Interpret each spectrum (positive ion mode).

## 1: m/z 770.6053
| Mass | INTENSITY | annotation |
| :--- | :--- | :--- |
| 120.9657 | 0.08 |  |
| 164.0088 | 0.06 |  |
| 184.0724 | 1.00 | C5H15NO4P+ |
| 185.0763 | 0.13 |  |
| 203.9943 | 0.05 |  |
| 489.2331 | 0.06 |  |
| 708.5027 | 0.08 |  |
| 730.4828 | 0.08 |  |
| 768.4952 | 0.09 |  |
| 768.5495 | 0.07 |  |
-> [M+H]+ of PC O-36:3, C44H84NO7P (rule-based lipid annotation). It comes off at 10.4 min.

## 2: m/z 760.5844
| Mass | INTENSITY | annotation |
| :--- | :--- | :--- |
| 90.9793 | 0.15 |  |
| 184.0719 | 1.00 | C5H15NO4P+ |
| 185.0808 | 0.25 | C9H13O4+ |
| 288.9480 | 0.15 |  |
| 299.0645 | 0.18 |  |
| 359.0291 | 0.19 |  |
| 378.2836 | 0.19 |  |
| 429.0835 | 0.19 |  |
| 503.1106 | 0.19 |  |
| 608.4156 | 0.16 |  |
-> PC 34:1, C42H82NO8P, [M+H]+; phosphatidylcholine by its class-specific fragments. It comes off at 12.5 min.

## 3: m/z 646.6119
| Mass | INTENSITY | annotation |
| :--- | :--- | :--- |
| 93.0711 | 0.06 |  |
| 252.2679 | 0.13 | C17H34N+ |
| 262.2524 | 0.27 | C18H32N+ |
| 263.2547 | 0.09 |  |
| 264.2667 | 1.00 | C18H34N+ |
| 265.2725 | 0.12 |  |
| 280.2633 | 0.09 | C18H34NO+ |
| 282.2766 | 0.19 |  |
| 283.2810 | 0.05 |  |
| 610.5875 | 0.06 |  |
-> Lipid: Cer 18:1;O2/24:2 (C42H79NO3, [M+H]+). Double-bond positions are not determined. It comes off at 12.6 min.

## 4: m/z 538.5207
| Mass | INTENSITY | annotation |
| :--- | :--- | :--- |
| 208.8994 | 0.08 |  |
| 218.9191 | 0.09 |  |
| 264.2679 | 1.00 | C18H34N+ |
| 265.2690 | 0.42 |  |
| 266.2747 | 0.09 |  |
| 282.2795 | 0.50 | C18H36NO+ |
| 283.2854 | 0.23 |  |
| 284.2933 | 0.11 | C18H38NO+ |
| 299.3028 | 0.09 |  |
| 536.5771 | 0.10 |  |
-> Head-group and chain ions give ceramide: Cer 18:1;O2/16:0, C34H67NO3, [M+H]+. Double-bond positions are not determined. It comes off at 12.4 min.

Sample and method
Source: Homo sapiens
MS platform: maXis
Study design: Cross-sectional and some longitudinal sputum samples from adult patients were profiled by untargeted LC-MS/MS to relate sputum metabolome to disease severity and microbiome. Samples were extracted with ethyl acetate/methanol and with ethanol.
Method: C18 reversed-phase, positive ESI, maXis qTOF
Material: sputum
Title: Cross Sectional CF Sputum Samples
Repository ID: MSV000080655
